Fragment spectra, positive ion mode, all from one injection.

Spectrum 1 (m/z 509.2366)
• 121.1013; 30 (C9H13+)
• 227.0535; 30 (C8H12NaO6+)
• 245.0628; 94 (C8H14NaO7+)
• 271.0422; 67 (C9H12NaO8+)
• 289.0527; 705 (C9H14NaO9+)
• 316.2058; 26
• 337.2714; 104
• 447.2331; 34
• 465.2448; 105 (C23H38NaO8+ (CO2 lost))
• 509.2349; 1000 (precursor)
Interpretation: Likely formula C24H38O10 ([M+Na]+, ion C24H38NaO10+). Observed at 5.8 min.

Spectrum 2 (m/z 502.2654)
• 85.0290; 152 (C4H5O2+)
• 105.0187; 212 (C3H5O4+)
• 109.1015; 101 (C8H13+)
• 127.0388; 162 (C6H7O3+)
• 145.1010; 221 (C11H13+)
• 147.1164; 228 (C11H15+)
• 159.1171; 103 (C12H15+)
• 191.1796; 122 (C14H23+)
• 201.1636; 741 (C15H21+)
• 219.1743; 1000 (C15H23O+)
Interpretation: Likely formula C24H36O10 ([M+NH4]+, ion C24H40NO10+). Class: Prenol lipids. Observed at 5.9 min.

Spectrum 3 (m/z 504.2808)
• 95.0860; 98 (C7H11+)
• 105.0186; 106 (C3H5O4+)
• 109.1013; 57 (C8H13+)
• 119.0855; 80 (C9H11+)
• 127.0389; 77 (C6H7O3+)
• 145.0491; 86 (C6H9O4+)
• 147.1163; 68 (C11H15+)
• 203.1793; 1000 (C15H23+)
• 231.0496; 102 (C9H11O7+)
• 249.0601; 157 (C9H13O8+)
Interpretation: Likely formula C24H38O10 ([M+NH4]+, ion C24H42NO10+). Observed at 5.9 min.

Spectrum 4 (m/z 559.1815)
• 141.0546; 89 (C7H9O3+)
• 159.0652; 104 (C7H11O4+)
• 211.0750; 122 (C14H11O2+)
• 239.0701; 1000 (C15H11O3+)
• 255.0648; 106 (C15H11O4+)
• 256.0723; 85
• 257.0805; 224 (C15H13O4+)
• 305.0804; 77 (C19H13O4+)
• 365.1009; 76 (C21H17O6+)
• 395.1125; 97 (C22H19O7+)
Interpretation: Ion formula C28H31O12+; adduct and structure open. Observed at 6.4 min.

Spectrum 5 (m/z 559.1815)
• 69.0342; 89 (C4H5O+)
• 141.0543; 86 (C7H9O3+)
• 159.0649; 110 (C7H11O4+)
• 204.1824; 63
• 211.0754; 90 (C14H11O2+)
• 239.0703; 1000 (C15H11O3+)
• 255.0650; 143 (C15H11O4+)
• 256.0732; 134 (C15H12O4+•)
• 257.0807; 173 (C15H13O4+)
• 395.1126; 111 (C22H19O7+)
Interpretation: Ion formula C28H31O12+; adduct and structure open. Observed at 6.4 min.

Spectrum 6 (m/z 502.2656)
• 85.0289; 181 (C4H5O2+)
• 105.0186; 202 (C3H5O4+)
• 105.0703; 143 (C8H9+)
• 119.0858; 146 (C9H11+)
• 127.0388; 229 (C6H7O3+)
• 145.1010; 385 (C11H13+)
• 147.1165; 321 (C11H15+)
• 159.1172; 148 (C12H15+)
• 201.1638; 1000 (C15H21+)
• 219.1743; 629 (C15H23O+)
Interpretation: Likely formula C24H36O10 ([M+NH4]+, ion C24H40NO10+). Observed at 5.9 min.

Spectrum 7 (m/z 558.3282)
• 109.1018; 59 (C8H13+)
• 127.0390; 63 (C6H7O3+)
• 141.0545; 352 (C7H9O3+)
• 145.0492; 62 (C6H9O4+)
• 147.1168; 183 (C11H15+)
• 159.0652; 791 (C7H11O4+)
• 203.1795; 1000 (C15H23+)
• 221.1893; 148 (C15H25O+)
• 285.0975; 79 (C13H17O7+)
• 303.1073; 113 (C13H19O8+)
Interpretation: Likely formula C28H44O10 ([M+NH4]+, ion C28H48NO10+). Observed at 6.3 min.

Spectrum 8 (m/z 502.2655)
• 85.0289; 360 (C4H5O2+)
• 105.0185; 345 (C3H5O4+)
• 119.0854; 131 (C9H11+)
• 127.0390; 366 (C6H7O3+)
• 145.0495; 171 (C6H9O4+)
• 145.1010; 287 (C11H13+)
• 159.1171; 150 (C12H15+)
• 201.1637; 1000 (C15H21+)
• 219.1741; 665 (C15H23O+)
• 231.0496; 149 (C9H11O7+)
Interpretation: Likely formula C24H36O10 ([M+NH4]+, ion C24H40NO10+). Class: Prenol lipids. Observed at 6.0 min.

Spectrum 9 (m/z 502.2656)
• 85.0289; 252 (C4H5O2+)
• 105.0185; 320 (C3H5O4+)
• 109.1014; 170 (C8H13+)
• 127.0389; 375 (C6H7O3+)
• 145.0495; 226 (C6H9O4+)
• 145.1010; 371 (C11H13+)
• 147.1168; 206 (C11H15+)
• 159.1171; 184 (C12H15+)
• 201.1638; 1000 (C15H21+)
• 219.1741; 869 (C15H23O+)
Interpretation: Likely formula C24H36O10 ([M+NH4]+, ion C24H40NO10+). Observed at 6.0 min.

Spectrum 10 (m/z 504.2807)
• 95.0859; 69 (C7H11+)
• 105.0185; 229 (C3H5O4+)
• 109.1015; 63 (C8H13+)
• 127.0391; 102 (C6H7O3+)
• 145.0495; 94 (C6H9O4+)
• 147.1166; 101 (C11H15+)
• 203.1793; 1000 (C15H23+)
• 221.1901; 129 (C15H25O+)
• 231.0496; 100 (C9H11O7+)
• 249.0601; 141 (C9H13O8+)
Interpretation: Likely formula C24H38O10 ([M+NH4]+, ion C24H42NO10+). Observed at 5.9 min.

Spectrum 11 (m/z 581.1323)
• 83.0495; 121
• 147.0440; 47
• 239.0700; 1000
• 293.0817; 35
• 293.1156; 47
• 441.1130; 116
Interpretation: Unknown. Observed at 6.2 min.

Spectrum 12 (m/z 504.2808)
• 95.0859; 137 (C7H11+)
• 105.0185; 187 (C3H5O4+)
• 109.1013; 83 (C8H13+)
• 119.0857; 132 (C9H11+)
• 127.0390; 93 (C6H7O3+)
• 147.1168; 91 (C11H15+)
• 161.1322; 84 (C12H17+)
• 203.1792; 1000 (C15H23+)
• 231.0499; 71 (C9H11O7+)
• 249.0602; 89 (C9H13O8+)
Interpretation: Likely formula C24H38O10 ([M+NH4]+, ion C24H42NO10+). Observed at 5.9 min.

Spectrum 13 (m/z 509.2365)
• 82.9171; 28
• 245.0628; 40 (C8H14NaO7+)
• 289.0529; 639 (C9H14NaO9+)
• 335.4160; 56
• 337.2730; 111
• 465.2476; 119 (C23H38NaO8+ (CO2 lost))
• 509.2350; 1000 (precursor)
Interpretation: Likely formula C24H38O10 ([M+Na]+, ion C24H38NaO10+). Observed at 5.9 min.

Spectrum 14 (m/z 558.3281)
• 95.0860; 45 (C7H11+)
• 123.0440; 64 (C7H7O2+)
• 127.0392; 66 (C6H7O3+)
• 141.0545; 337 (C7H9O3+)
• 147.1171; 75 (C11H15+)
• 159.0651; 1000 (C7H11O4+)
• 203.1796; 321 (C15H23+)
• 221.1893; 68 (C15H25O+)
• 285.0976; 74 (C13H17O7+)
• 303.1073; 137 (C13H19O8+)
Interpretation: Likely formula C28H44O10 ([M+NH4]+, ion C28H48NO10+). Observed at 6.4 min.

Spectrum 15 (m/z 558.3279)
• 105.0702; 42 (C8H9+)
• 123.0442; 50 (C7H7O2+)
• 141.0546; 358 (C7H9O3+)
• 145.0495; 54 (C6H9O4+)
• 147.1169; 169 (C11H15+)
• 159.0651; 907 (C7H11O4+)
• 203.1794; 1000 (C15H23+)
• 221.1896; 120 (C15H25O+)
• 285.0959; 85 (C13H17O7+)
• 303.1074; 124 (C13H19O8+)
Interpretation: Likely formula C28H44O10 ([M+NH4]+, ion C28H48NO10+). Observed at 6.3 min.

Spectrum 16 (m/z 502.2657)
• 85.0289; 210 (C4H5O2+)
• 105.0185; 323 (C3H5O4+)
• 127.0392; 299 (C6H7O3+)
• 145.0498; 125 (C6H9O4+)
• 145.1009; 272 (C11H13+)
• 159.1165; 124 (C12H15+)
• 161.1323; 173 (C12H17+)
• 201.1635; 1000 (C15H21+)
• 219.1741; 472 (C15H23O+)
• 237.1839; 139 (C15H25O2+)
Interpretation: Likely formula C24H36O10 ([M+NH4]+, ion C24H40NO10+). Observed at 5.8 min.

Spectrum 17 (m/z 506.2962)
• 105.0185; 100 (C3H5O4+)
• 123.1169; 162 (C9H15+)
• 127.0388; 69 (C6H7O3+)
• 135.1167; 52 (C10H15+)
• 145.0496; 70 (C6H9O4+)
• 149.1325; 289 (C11H17+)
• 205.1950; 1000 (C15H25+)
• 231.0501; 73 (C9H11O7+)
• 249.0603; 58 (C9H13O8+)
• 284.0977; 76 (C9H18NO9+)
Interpretation: Likely formula C24H40O10 ([M+NH4]+, ion C24H44NO10+). Observed at 6.0 min.

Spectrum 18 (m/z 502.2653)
• 85.0289; 151 (C4H5O2+)
• 105.0186; 234 (C3H5O4+)
• 127.0390; 242 (C6H7O3+)
• 145.0494; 151 (C6H9O4+)
• 145.1010; 181 (C11H13+)
• 159.1167; 130 (C12H15+)
• 161.1329; 214 (C12H17+)
• 201.1635; 1000 (C15H21+)
• 203.1798; 286 (C15H23+)
• 219.1743; 384 (C15H23O+)
Interpretation: Likely formula C24H36O10 ([M+NH4]+, ion C24H40NO10+). Observed at 6.0 min.

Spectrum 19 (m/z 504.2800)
• 85.0289; 108 (C4H5O2+)
• 95.0860; 134 (C7H11+)
• 105.0185; 135 (C3H5O4+)
• 109.1015; 95 (C8H13+)
• 123.1169; 77 (C9H15+)
• 127.0387; 102 (C6H7O3+)
• 147.1170; 115 (C11H15+)
• 203.1793; 1000 (C15H23+)
• 221.1899; 155 (C15H25O+)
• 231.0496; 93 (C9H11O7+)
Interpretation: Likely formula C24H38O10 ([M+NH4]+, ion C24H42NO10+). Class: Prenol lipids. Observed at 6.1 min.

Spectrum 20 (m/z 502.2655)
• 85.0288; 118 (C4H5O2+)
• 105.0184; 169 (C3H5O4+)
• 109.1015; 80 (C8H13+)
• 119.0859; 80 (C9H11+)
• 127.0391; 159 (C6H7O3+)
• 145.1010; 151 (C11H13+)
• 147.1167; 116 (C11H15+)
• 159.1171; 83 (C12H15+)
• 201.1637; 689 (C15H21+)
• 219.1743; 1000 (C15H23O+)
Interpretation: Likely formula C24H36O10 ([M+NH4]+, ion C24H40NO10+). Observed at 5.9 min.

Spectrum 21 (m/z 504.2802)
• 95.0859; 105 (C7H11+)
• 109.1014; 85 (C8H13+)
• 119.0857; 83 (C9H11+)
• 127.0390; 83 (C6H7O3+)
• 147.1172; 129 (C11H15+)
• 161.1322; 88 (C12H17+)
• 163.1477; 86 (C12H19+)
• 175.1479; 100 (C13H19+)
• 203.1793; 1000 (C15H23+)
• 221.1904; 162 (C15H25O+)
Interpretation: Likely formula C24H38O10 ([M+NH4]+, ion C24H42NO10+). Observed at 6.1 min.

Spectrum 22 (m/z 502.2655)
• 85.0290; 187 (C4H5O2+)
• 105.0186; 219 (C3H5O4+)
• 107.0858; 96 (C8H11+)
• 127.0388; 330 (C6H7O3+)
• 145.0498; 93 (C6H9O4+)
• 145.1012; 213 (C11H13+)
• 201.1636; 1000 (C15H21+)
• 219.1741; 370 (C15H23O+)
• 231.0496; 138 (C9H11O7+)
• 237.1846; 134 (C15H25O2+)
Interpretation: Likely formula C24H36O10 ([M+NH4]+, ion C24H40NO10+). Observed at 5.8 min.

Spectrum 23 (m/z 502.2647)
• 85.0290; 146 (C4H5O2+)
• 105.0186; 351 (C3H5O4+)
• 127.0391; 257 (C6H7O3+)
• 145.1010; 410 (C11H13+)
• 159.1168; 140 (C12H15+)
• 161.1324; 224 (C12H17+)
• 201.1637; 1000 (C15H21+)
• 203.1798; 189 (C15H23+)
• 219.1747; 769 (C15H23O+)
• 231.0500; 139 (C9H11O7+)
Interpretation: Likely formula C24H36O10 ([M+NH4]+, ion C24H40NO10+). Observed at 6.1 min.

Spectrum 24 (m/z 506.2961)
• 105.0185; 151 (C3H5O4+)
• 109.1013; 58 (C8H13+)
• 123.1170; 186 (C9H15+)
• 127.0388; 84 (C6H7O3+)
• 145.0494; 85 (C6H9O4+)
• 149.1323; 278 (C11H17+)
• 205.1949; 1000 (C15H25+)
• 231.0503; 80 (C9H11O7+)
• 249.0611; 113 (C9H13O8+)
• 284.0976; 75 (C9H18NO9+)
Interpretation: Likely formula C24H40O10 ([M+NH4]+, ion C24H44NO10+). Observed at 6.1 min.

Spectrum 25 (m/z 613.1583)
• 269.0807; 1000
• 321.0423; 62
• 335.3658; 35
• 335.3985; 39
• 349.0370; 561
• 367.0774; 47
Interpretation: No annotation. Observed at 6.1 min.

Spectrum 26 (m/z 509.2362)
• 81.0704; 32 (C6H9+)
• 155.0099; 29
• 245.0625; 31 (C8H14NaO7+)
• 289.0529; 375 (C9H14NaO9+)
• 335.3998; 30
• 337.2731; 240
• 447.2327; 31
• 465.2451; 149 (C23H38NaO8+ (CO2 lost))
• 491.2230; 52
• 509.2353; 1000 (precursor)
Interpretation: Likely formula C24H38O10 ([M+Na]+, ion C24H38NaO10+). Observed at 6.4 min.

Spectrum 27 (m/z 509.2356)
• 237.2272; 36
• 245.0644; 48 (C8H14NaO7+)
• 289.0525; 1000 (C9H14NaO9+)
• 337.2734; 270
• 419.0604; 33
• 465.2408; 107
• 505.2296; 34
• 509.2341; 972 (precursor)
Interpretation: Likely formula C24H38O10 ([M+Na]+, ion C24H38NaO10+). Observed at 6.1 min.

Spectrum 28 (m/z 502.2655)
• 85.0288; 154 (C4H5O2+)
• 105.0184; 182 (C3H5O4+)
• 127.0392; 177 (C6H7O3+)
• 145.0495; 122 (C6H9O4+)
• 145.1009; 130 (C11H13+)
• 159.1165; 105 (C12H15+)
• 201.1636; 1000 (C15H21+)
• 219.1738; 332 (C15H23O+)
• 231.0497; 96 (C9H11O7+)
• 335.3879; 98
Interpretation: Likely formula C24H36O10 ([M+NH4]+, ion C24H40NO10+). Class: Prenol lipids. Observed at 5.9 min.

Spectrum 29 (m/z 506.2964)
• 105.0185; 123 (C3H5O4+)
• 123.1169; 231 (C9H15+)
• 127.0391; 65 (C6H7O3+)
• 135.1168; 50 (C10H15+)
• 145.0495; 61 (C6H9O4+)
• 149.1325; 95 (C11H17+)
• 205.1949; 1000 (C15H25+)
• 231.0499; 81 (C9H11O7+)
• 249.0602; 75 (C9H13O8+)
• 284.0972; 68 (C9H18NO9+)
Interpretation: Likely formula C24H40O10 ([M+NH4]+, ion C24H44NO10+). Observed at 5.9 min.

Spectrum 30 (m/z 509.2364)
• 207.0652; 432 (C11H11O4+)
• 245.0625; 79 (C8H14NaO7+)
• 287.0363; 68 (C9H12NaO9+)
• 289.0525; 673 (C9H14NaO9+)
• 335.3694; 64
• 335.4094; 45
• 337.2740; 173 (C21H37O3+)
• 465.2471; 107 (C23H38NaO8+ (CO2 lost))
• 491.2242; 58 (C24H36NaO9+ (H2O lost))
• 509.2351; 1000 (precursor)
Interpretation: Likely formula C24H38O10 ([M+Na]+, ion C24H38NaO10+). Observed at 5.9 min.

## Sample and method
Organism or sample type: Aloe vera
Instrument: Orbitrap Fusion
Study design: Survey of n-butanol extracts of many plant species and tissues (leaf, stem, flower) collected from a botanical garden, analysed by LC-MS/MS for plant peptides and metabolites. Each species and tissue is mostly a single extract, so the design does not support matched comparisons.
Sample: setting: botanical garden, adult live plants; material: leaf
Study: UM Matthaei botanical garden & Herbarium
Keywords: Plant peptides
